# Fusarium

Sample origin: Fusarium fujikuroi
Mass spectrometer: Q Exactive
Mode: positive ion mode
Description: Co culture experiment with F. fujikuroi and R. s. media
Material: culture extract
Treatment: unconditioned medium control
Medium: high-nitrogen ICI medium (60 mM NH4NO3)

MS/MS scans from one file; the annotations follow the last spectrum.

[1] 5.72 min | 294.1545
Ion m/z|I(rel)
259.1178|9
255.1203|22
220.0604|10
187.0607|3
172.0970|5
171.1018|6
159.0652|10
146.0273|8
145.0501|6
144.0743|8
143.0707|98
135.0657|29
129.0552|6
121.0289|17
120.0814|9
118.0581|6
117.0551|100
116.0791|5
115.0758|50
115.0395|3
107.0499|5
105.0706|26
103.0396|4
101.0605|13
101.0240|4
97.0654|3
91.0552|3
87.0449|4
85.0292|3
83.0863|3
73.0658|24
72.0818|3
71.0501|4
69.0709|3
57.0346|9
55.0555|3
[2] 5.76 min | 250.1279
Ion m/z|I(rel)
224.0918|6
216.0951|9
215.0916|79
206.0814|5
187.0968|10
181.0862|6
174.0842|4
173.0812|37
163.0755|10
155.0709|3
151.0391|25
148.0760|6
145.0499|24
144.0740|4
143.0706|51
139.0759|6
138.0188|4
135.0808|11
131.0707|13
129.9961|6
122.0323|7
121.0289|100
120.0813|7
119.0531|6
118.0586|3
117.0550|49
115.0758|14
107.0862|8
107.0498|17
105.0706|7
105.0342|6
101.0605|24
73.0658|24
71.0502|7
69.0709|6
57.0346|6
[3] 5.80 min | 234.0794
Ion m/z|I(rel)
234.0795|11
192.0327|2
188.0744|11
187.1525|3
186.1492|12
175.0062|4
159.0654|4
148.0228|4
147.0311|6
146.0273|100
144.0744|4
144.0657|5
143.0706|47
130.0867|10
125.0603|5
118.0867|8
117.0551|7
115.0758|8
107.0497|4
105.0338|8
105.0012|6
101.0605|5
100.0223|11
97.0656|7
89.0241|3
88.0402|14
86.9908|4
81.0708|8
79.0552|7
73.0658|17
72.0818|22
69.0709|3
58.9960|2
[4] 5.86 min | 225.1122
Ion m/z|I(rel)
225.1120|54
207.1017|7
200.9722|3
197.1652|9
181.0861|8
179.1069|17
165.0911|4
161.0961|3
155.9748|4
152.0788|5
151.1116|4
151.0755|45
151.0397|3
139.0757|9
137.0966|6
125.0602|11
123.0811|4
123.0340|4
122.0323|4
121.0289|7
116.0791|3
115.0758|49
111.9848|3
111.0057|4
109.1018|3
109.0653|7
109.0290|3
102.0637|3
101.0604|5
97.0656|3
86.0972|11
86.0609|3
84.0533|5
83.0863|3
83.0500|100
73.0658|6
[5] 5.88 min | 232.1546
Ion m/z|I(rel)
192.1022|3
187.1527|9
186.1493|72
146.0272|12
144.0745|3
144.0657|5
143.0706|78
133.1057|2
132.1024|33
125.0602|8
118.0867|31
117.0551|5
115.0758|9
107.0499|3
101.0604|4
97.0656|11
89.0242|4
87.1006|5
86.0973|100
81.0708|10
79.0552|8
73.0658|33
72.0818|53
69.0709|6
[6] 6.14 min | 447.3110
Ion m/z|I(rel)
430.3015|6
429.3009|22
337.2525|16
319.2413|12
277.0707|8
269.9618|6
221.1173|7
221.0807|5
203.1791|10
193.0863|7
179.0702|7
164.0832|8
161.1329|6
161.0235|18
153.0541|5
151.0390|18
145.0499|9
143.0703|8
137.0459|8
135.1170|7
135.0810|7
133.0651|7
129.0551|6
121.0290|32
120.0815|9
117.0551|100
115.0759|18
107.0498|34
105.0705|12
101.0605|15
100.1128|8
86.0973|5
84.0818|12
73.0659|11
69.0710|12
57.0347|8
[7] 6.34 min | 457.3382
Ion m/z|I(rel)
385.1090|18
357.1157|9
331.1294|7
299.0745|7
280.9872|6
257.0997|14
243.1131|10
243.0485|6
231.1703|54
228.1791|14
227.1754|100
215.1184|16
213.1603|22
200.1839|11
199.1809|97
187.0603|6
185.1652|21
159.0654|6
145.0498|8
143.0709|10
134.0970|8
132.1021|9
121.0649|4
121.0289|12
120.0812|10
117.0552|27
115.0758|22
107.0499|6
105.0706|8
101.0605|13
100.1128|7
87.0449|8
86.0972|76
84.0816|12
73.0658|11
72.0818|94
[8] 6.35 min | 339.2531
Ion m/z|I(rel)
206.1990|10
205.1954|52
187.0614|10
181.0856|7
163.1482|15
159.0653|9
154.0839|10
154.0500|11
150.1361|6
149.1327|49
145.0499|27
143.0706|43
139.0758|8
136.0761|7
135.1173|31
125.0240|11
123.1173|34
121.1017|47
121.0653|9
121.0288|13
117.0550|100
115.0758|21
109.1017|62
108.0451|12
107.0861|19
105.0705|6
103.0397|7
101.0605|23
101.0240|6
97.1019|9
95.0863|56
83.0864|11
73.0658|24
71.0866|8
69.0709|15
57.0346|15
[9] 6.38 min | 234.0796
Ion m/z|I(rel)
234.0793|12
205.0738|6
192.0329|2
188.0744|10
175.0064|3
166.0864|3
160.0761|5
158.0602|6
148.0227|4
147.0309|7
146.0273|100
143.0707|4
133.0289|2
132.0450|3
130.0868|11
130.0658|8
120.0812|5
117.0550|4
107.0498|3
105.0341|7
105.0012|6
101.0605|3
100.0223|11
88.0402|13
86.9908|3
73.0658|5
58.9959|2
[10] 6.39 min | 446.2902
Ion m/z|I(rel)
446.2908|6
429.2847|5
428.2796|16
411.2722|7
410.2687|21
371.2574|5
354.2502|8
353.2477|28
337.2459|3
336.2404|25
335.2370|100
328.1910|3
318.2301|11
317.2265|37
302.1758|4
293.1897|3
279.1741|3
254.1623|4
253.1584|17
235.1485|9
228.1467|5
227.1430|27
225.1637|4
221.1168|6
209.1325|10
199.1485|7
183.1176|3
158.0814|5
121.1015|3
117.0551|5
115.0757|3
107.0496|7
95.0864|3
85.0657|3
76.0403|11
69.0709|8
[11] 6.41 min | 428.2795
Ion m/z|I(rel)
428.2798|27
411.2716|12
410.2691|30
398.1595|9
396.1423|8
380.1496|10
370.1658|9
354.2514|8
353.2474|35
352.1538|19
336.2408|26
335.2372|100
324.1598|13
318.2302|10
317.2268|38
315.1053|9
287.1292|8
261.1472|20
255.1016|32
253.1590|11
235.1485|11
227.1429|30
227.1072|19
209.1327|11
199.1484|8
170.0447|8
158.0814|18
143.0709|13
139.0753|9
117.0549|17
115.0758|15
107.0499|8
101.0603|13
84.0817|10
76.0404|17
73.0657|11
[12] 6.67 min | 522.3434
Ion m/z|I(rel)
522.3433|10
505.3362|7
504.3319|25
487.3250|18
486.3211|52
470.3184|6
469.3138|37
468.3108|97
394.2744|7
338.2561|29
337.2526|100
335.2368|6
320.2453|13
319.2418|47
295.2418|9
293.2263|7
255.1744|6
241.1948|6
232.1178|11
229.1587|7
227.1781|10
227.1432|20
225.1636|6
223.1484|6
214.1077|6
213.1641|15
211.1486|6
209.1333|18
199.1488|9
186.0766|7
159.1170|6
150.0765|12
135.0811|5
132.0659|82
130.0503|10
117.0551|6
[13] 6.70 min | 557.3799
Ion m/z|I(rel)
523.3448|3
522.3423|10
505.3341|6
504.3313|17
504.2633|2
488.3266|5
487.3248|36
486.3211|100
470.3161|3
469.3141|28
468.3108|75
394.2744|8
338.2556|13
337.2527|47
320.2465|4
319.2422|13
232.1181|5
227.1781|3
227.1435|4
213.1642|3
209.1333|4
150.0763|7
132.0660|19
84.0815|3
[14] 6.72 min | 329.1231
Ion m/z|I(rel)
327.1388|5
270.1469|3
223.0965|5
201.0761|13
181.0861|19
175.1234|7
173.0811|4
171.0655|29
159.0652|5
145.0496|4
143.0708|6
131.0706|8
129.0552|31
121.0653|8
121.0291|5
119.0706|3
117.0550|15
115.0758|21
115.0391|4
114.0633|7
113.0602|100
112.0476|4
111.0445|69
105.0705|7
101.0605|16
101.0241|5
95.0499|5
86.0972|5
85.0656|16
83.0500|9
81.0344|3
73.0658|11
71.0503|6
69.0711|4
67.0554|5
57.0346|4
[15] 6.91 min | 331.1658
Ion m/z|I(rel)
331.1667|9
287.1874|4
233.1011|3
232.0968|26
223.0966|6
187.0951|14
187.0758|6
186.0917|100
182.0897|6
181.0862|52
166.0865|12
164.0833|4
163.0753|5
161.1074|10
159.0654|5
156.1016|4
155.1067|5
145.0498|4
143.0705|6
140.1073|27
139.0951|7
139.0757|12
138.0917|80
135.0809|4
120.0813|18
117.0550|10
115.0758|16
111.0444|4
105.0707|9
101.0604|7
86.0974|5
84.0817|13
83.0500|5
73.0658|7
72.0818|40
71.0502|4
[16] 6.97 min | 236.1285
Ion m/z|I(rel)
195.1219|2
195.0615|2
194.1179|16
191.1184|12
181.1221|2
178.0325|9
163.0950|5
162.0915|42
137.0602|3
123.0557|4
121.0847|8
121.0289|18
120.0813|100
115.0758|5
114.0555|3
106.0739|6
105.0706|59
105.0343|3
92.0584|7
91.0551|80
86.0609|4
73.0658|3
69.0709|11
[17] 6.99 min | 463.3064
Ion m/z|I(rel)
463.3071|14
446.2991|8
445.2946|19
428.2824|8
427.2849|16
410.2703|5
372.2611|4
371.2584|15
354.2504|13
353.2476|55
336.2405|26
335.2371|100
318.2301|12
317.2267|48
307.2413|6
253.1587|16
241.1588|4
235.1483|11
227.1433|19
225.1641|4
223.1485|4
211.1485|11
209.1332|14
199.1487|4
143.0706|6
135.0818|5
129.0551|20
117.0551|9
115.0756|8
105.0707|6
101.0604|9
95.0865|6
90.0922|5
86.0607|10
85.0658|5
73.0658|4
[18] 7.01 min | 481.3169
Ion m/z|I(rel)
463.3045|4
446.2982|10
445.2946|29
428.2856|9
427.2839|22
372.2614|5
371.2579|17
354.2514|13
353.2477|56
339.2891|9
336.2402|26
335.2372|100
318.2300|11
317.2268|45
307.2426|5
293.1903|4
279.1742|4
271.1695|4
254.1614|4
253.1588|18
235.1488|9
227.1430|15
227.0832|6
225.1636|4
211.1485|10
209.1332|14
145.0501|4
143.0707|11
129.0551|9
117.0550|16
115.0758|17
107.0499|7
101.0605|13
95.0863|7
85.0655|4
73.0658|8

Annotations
1 (294.1545): Ion C12H24NO7+, likely [M+NH4]+ of C12H20O7; structure open.
Peaks:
  57.0346 = C3H5O+
  71.0501 = C4H7O+
  73.0658 = C4H9O+
  87.0449 = C4H7O2+
  101.0240 = C4H5O3+
  101.0605 = C5H9O2+
  105.0706 = C8H9+
  107.0499 = C7H7O+
  115.0758 = C6H11O2+
  117.0551 = C5H9O3+
  121.0289 = C7H5O2+
  129.0552 = C6H9O3+
  135.0657 = C5H11O4+
  145.0501 = C6H9O4+
  159.0652 = C7H11O4+
  171.1018 = C9H15O3+
  172.0970 = C8H14NO3+
  259.1178 = C12H19O6+ (loss of H2O + NH3)
2 (250.1279): Ion C10H20NO6+, likely [M+NH4]+ of C10H16O6; structure open.
Peaks:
  57.0346 = C3H5O+
  69.0709 = C5H9+
  71.0502 = C4H7O+
  73.0658 = C4H9O+
  101.0605 = C5H9O2+
  105.0342 = C7H5O+
  105.0706 = C8H9+
  107.0498 = C7H7O+
  107.0862 = C8H11+
  115.0758 = C6H11O2+
  117.0550 = C5H9O3+
  121.0289 = C7H5O2+
  131.0707 = C6H11O3+
  135.0808 = C9H11O+
  139.0759 = C8H11O2+
  145.0499 = C6H9O4+
  151.0391 = C8H7O3+ (loss of C2H13NO3)
  173.0812 = C8H13O4+ (loss of C2H7NO2)
  187.0968 = C9H15O4+ (loss of CH5NO2)
  215.0916 = C10H15O5+ (loss of H2O + NH3)
3 (234.0794): Ion C9H16NO4S+, likely [M+H]+ of C9H15NO4S; structure open.
Peaks:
  72.0818 = C4H10N+
  73.0658 = C4H9O+
  79.0552 = C6H7+
  81.0708 = C6H9+
  88.0402 = C3H6NO2+
  97.0656 = C6H9O+
  100.0223 = C4H6NS+
  101.0605 = C5H9O2+
  105.0012 = C3H5O2S+
  105.0338 = C7H5O+
  115.0758 = C6H11O2+
  117.0551 = C5H9O3+
  118.0867 = C5H12NO2+
  125.0603 = C7H9O2+
  130.0867 = C6H12NO2+
  144.0657 = C6H10NO3+ (loss of C3H6OS)
  146.0273 = C5H8NO2S+ (loss of C4H8O2)
  188.0744 = C8H14NO2S+ (loss of CH2O2)
  234.0795 = C9H16NO4S+ precursor
4 (225.1122): Formula only (level 4): C12H16O4, [M+H]+.
Peaks:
  73.0658 = C4H9O+
  83.0500 = C5H7O+
  101.0604 = C5H9O2+
  109.0653 = C7H9O+
  115.0758 = C6H11O2+
  121.0289 = C7H5O2+
  123.0811 = C8H11O+
  125.0602 = C7H9O2+
  137.0966 = C9H13O+ (loss of C3H4O3)
  139.0757 = C8H11O2+ (loss of C4H6O2)
  151.0755 = C9H11O2+ (loss of C3H6O2)
  151.1116 = C10H15O+ (loss of C2H2O3)
  165.0911 = C10H13O2+ (loss of C2H4O2)
  179.1069 = C11H15O2+ (loss of CH2O2)
  181.0861 = C10H13O3+ (loss of C2H4O)
  207.1017 = C12H15O3+ (loss of H2O)
  225.1120 = C12H17O4+ precursor
5 (232.1546): The ion is C11H22NO4+. Class: Carboxylic acids and derivatives.
Peaks:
  69.0709 = C5H9+
  72.0818 = C4H10N+
  73.0658 = C4H9O+
  79.0552 = C6H7+
  81.0708 = C6H9+
  86.0973 = C5H12N+
  89.0242 = C3H5O3+
  97.0656 = C6H9O+
  101.0604 = C5H9O2+
  115.0758 = C6H11O2+
  117.0551 = C5H9O3+
  118.0867 = C5H12NO2+
  125.0602 = C7H9O2+
  132.1024 = C6H14NO2+
  144.0657 = C6H10NO3+ (loss of C5H12O)
  186.1493 = C10H20NO2+ (loss of CH2O2)
6 (447.3110): Formula only (level 4): ion C27H43O5+; adduct uncertain.
Peaks:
  69.0710 = C5H9+
  73.0659 = C4H9O+
  101.0605 = C5H9O2+
  105.0705 = C8H9+
  107.0498 = C7H7O+
  115.0759 = C6H11O2+
  117.0551 = C5H9O3+
  121.0290 = C7H5O2+
  129.0551 = C6H9O3+
  133.0651 = C9H9O+
  135.0810 = C9H11O+
  135.1170 = C10H15+
  145.0499 = C6H9O4+
  151.0390 = C8H7O3+
  153.0541 = C8H9O3+
  161.0235 = C9H5O3+
  161.1329 = C12H17+
  179.0702 = C10H11O3+
  193.0863 = C11H13O3+
  203.1791 = C15H23+
  221.0807 = C12H13O4+
  221.1173 = C13H17O3+
  319.2413 = C24H31+
  337.2525 = C24H33O+
  429.3009 = C27H41O4+ (loss of H2O)
7 (457.3382): Ion C23H45N4O5+, likely [M+H]+ of C23H44N4O5; structure open.
Peaks:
  72.0818 = C4H10N+
  73.0658 = C4H9O+
  84.0816 = C5H10N+
  86.0972 = C5H12N+
  87.0449 = C4H7O2+
  100.1128 = C6H14N+
  101.0605 = C5H9O2+
  105.0706 = C8H9+
  107.0499 = C7H7O+
  115.0758 = C6H11O2+
  117.0552 = C5H9O3+
  120.0812 = C8H10N+
  121.0289 = C7H5O2+
  132.1021 = C6H14NO2+
  134.0970 = C9H12N+
  145.0498 = C6H9O4+
  159.0654 = C7H11O4+
  185.1652 = C10H21N2O+
  187.0603 = C8H11O5+
  199.1809 = C11H23N2O+
  213.1603 = C11H21N2O2+
  215.1184 = C13H15N2O+
  227.1754 = C12H23N2O2+
  231.1703 = C11H23N2O3+
  243.1131 = C14H15N2O2+
8 (339.2531): Ion C20H35O4+, likely [M+H]+ of C20H34O4; structure open.
Peaks:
  57.0346 = C3H5O+
  69.0709 = C5H9+
  71.0866 = C5H11+
  73.0658 = C4H9O+
  83.0864 = C6H11+
  95.0863 = C7H11+
  97.1019 = C7H13+
  101.0240 = C4H5O3+
  101.0605 = C5H9O2+
  103.0397 = C4H7O3+
  105.0705 = C8H9+
  107.0861 = C8H11+
  109.1017 = C8H13+
  115.0758 = C6H11O2+
  117.0550 = C5H9O3+
  121.0288 = C7H5O2+
  121.0653 = C8H9O+
  121.1017 = C9H13+
  123.1173 = C9H15+
  125.0240 = C6H5O3+
  135.1173 = C10H15+
  139.0758 = C8H11O2+
  145.0499 = C6H9O4+
  149.1327 = C11H17+
  159.0653 = C7H11O4+
  163.1482 = C12H19+
  181.0856 = C10H13O3+
  205.1954 = C15H25+
9 (234.0796): Ion C9H16NO4S+, likely [M+H]+ of C9H15NO4S; structure open. Class: Carboxylic acids and derivatives.
Peaks:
  73.0658 = C4H9O+
  88.0402 = C3H6NO2+
  100.0223 = C4H6NS+
  105.0012 = C3H5O2S+
  105.0341 = C7H5O+
  120.0812 = C8H10N+
  130.0658 = C9H8N+
  130.0868 = C6H12NO2+
  146.0273 = C5H8NO2S+ (loss of C4H8O2)
  188.0744 = C8H14NO2S+ (loss of CH2O2)
  234.0793 = C9H16NO4S+ precursor
10 (446.2902): The ion is C26H40NO5+.
Peaks:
  69.0709 = C5H9+
  76.0403 = C2H6NO2+
  107.0496 = C7H7O+
  117.0551 = C5H9O3+
  158.0814 = C7H12NO3+
  199.1485 = C15H19+
  209.1325 = C16H17+
  221.1168 = C13H17O3+
  225.1637 = C17H21+
  227.1430 = C16H19O+
  235.1485 = C18H19+
  253.1584 = C18H21O+
  317.2265 = C24H29+
  335.2370 = C24H31O+
  353.2477 = C24H33O2+ (loss of C2H7NO3)
  371.2574 = C24H35O3+ (loss of C2H5NO2)
  410.2687 = C26H36NO3+ (loss of 2 H2O)
  428.2796 = C26H38NO4+ (loss of H2O)
  446.2908 = C26H40NO5+ precursor
11 (428.2795): Ion formula probably C26H38NO4+. Co-elutes with 10, which gives this ion as a fragment: possibly formed in the source.
Peaks:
  73.0657 = C4H9O+
  76.0404 = C2H6NO2+
  84.0817 = C5H10N+
  101.0603 = C5H9O2+
  107.0499 = C7H7O+
  115.0758 = C6H11O2+
  117.0549 = C5H9O3+
  139.0753 = C8H11O2+
  158.0814 = C7H12NO3+
  170.0447 = C7H8NO4+
  199.1484 = C15H19+
  209.1327 = C16H17+
  227.1072 = C15H15O2+
  227.1429 = C16H19O+
  235.1485 = C18H19+
  253.1590 = C18H21O+
  255.1016 = C16H15O3+
  287.1292 = C17H19O4+
  317.2268 = C24H29+
  335.2372 = C24H31O+ (loss of C2H7NO3)
  353.2474 = C24H33O2+ (loss of C2H5NO2)
  410.2691 = C26H36NO3+ (loss of H2O)
  428.2798 = C26H38NO4+ precursor
12 (522.3434): Level 3: related to the [M+H]+ ion of Glu-CA, CC(CCC(=O)NC(CCC(=O)O)C(=O)O)C1CCC2C3C(O)CC4CC(O)CCC4(C)C3CC(O)C12C, with -O (-15.9949 Da). That gives C29H47NO7 ([M+H]+). Suggests one oxygen fewer (a deoxy form). The formula is firmer than the structure.
Peaks:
  130.0503 = C5H8NO3+
  132.0659 = C5H10NO3+
  159.1170 = C12H15+
  199.1488 = C15H19+
  209.1333 = C16H17+
  211.1486 = C16H19+
  213.1641 = C16H21+
  214.1077 = C10H16NO4+
  223.1484 = C17H19+
  225.1636 = C17H21+
  227.1432 = C16H19O+
  229.1587 = C16H21O+
  241.1948 = C18H25+
  255.1744 = C18H23O+
  295.2418 = C22H31+
  468.3108 = C29H42NO4+ (loss of 3 H2O)
  486.3211 = C29H44NO5+ (loss of 2 H2O)
  522.3433 = C29H48NO7+ precursor
13 (557.3799): Ion C29H53N2O8+, likely [M+NH4]+ of C29H49NO8; structure open.
Ranked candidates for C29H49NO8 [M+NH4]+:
  CC(CCC(=O)NCC(=O)OCC(O)CO)C1CCC2C3C(O)CC4CC(O)CCC4(C)C3CC(O)C12C (in silico) (21%)
  other (79%)
Peaks:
  132.0660 = C5H10NO3+
  150.0763 = C5H12NO4+
  232.1181 = C10H18NO5+
  394.2744 = C26H36NO2+
  468.3108 = C29H42NO4+ (loss of H11NO4)
  486.3211 = C29H44NO5+ (loss of H9NO3)
  504.3313 = C29H46NO6+ (loss of 2 H2O + NH3)
  522.3423 = C29H48NO7+ (loss of H2O + NH3)
14 (329.1231): Ion C15H21O8+, likely [M+H]+ of C15H20O8; structure open.
Peaks:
  57.0346 = C3H5O+
  67.0554 = C5H7+
  71.0503 = C4H7O+
  73.0658 = C4H9O+
  83.0500 = C5H7O+
  85.0656 = C5H9O+
  95.0499 = C6H7O+
  101.0241 = C4H5O3+
  101.0605 = C5H9O2+
  105.0705 = C8H9+
  111.0445 = C6H7O2+
  113.0602 = C6H9O2+
  115.0758 = C6H11O2+
  117.0550 = C5H9O3+
  121.0291 = C7H5O2+
  121.0653 = C8H9O+
  129.0552 = C6H9O3+
  131.0706 = C6H11O3+
  145.0496 = C6H9O4+
  159.0652 = C7H11O4+
  171.0655 = C8H11O4+
  181.0861 = C10H13O3+
  201.0761 = C9H13O5+
  223.0965 = C12H15O4+
15 (331.1658): The ion is C18H23N2O4+.
Peaks:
  72.0818 = C4H10N+
  73.0658 = C4H9O+
  83.0500 = C5H7O+
  84.0817 = C5H10N+
  86.0974 = C5H12N+
  101.0604 = C5H9O2+
  105.0707 = C8H9+
  115.0758 = C6H11O2+
  117.0550 = C5H9O3+
  120.0813 = C8H10N+
  135.0809 = C9H11O+
  138.0917 = C8H12NO+
  139.0757 = C8H11O2+
  140.1073 = C8H14NO+
  145.0498 = C6H9O4+
  155.1067 = C9H15O2+
  156.1016 = C8H14NO2+
  159.0654 = C7H11O4+
  161.1074 = C10H13N2+
  163.0753 = C10H11O2+
  166.0865 = C9H12NO2+
  181.0862 = C10H13O3+
  186.0917 = C12H12NO+
  187.0758 = C12H11O2+
  223.0966 = C12H15O4+
  232.0968 = C13H14NO3+ (loss of C5H9NO)
  331.1667 = C18H23N2O4+ precursor
16 (236.1285): Ion C13H18NO3+, likely [M+H]+ of C13H17NO3; structure open.
Peaks:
  69.0709 = C5H9+
  91.0551 = C7H7+
  105.0706 = C8H9+
  115.0758 = C6H11O2+
  120.0813 = C8H10N+
  121.0289 = C7H5O2+
  162.0915 = C10H12NO+ (loss of C3H6O2)
  194.1179 = C11H16NO2+ (loss of C2H2O)
17 (463.3064): The ion is C27H43O6+.
Peaks:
  73.0658 = C4H9O+
  85.0658 = C5H9O+
  95.0865 = C7H11+
  101.0604 = C5H9O2+
  105.0707 = C8H9+
  115.0756 = C6H11O2+
  117.0551 = C5H9O3+
  129.0551 = C6H9O3+
  135.0818 = C9H11O+
  209.1332 = C16H17+
  211.1485 = C16H19+
  223.1485 = C17H19+
  225.1641 = C17H21+
  227.1433 = C16H19O+
  235.1483 = C18H19+
  241.1588 = C17H21O+
  253.1587 = C18H21O+
  317.2267 = C24H29+
  335.2371 = C24H31O+
  353.2476 = C24H33O2+
  371.2584 = C24H35O3+ (loss of C3H8O3)
  427.2849 = C27H39O4+ (loss of 2 H2O)
  445.2946 = C27H41O5+ (loss of H2O)
  463.3071 = C27H43O6+ precursor
18 (481.3169): Ion C27H45O7+, likely [M+H]+ of C27H44O7; structure open.
Peaks:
  73.0658 = C4H9O+
  85.0655 = C5H9O+
  95.0863 = C7H11+
  101.0605 = C5H9O2+
  107.0499 = C7H7O+
  115.0758 = C6H11O2+
  117.0550 = C5H9O3+
  129.0551 = C6H9O3+
  209.1332 = C16H17+
  211.1485 = C16H19+
  225.1636 = C17H21+
  227.1430 = C16H19O+
  235.1488 = C18H19+
  253.1588 = C18H21O+
  317.2268 = C24H29+
  335.2372 = C24H31O+
  339.2891 = C21H39O3+
  353.2477 = C24H33O2+
  371.2579 = C24H35O3+
  427.2839 = C27H39O4+ (loss of 3 H2O)
  445.2946 = C27H41O5+ (loss of 2 H2O)
  463.3045 = C27H43O6+ (loss of H2O)
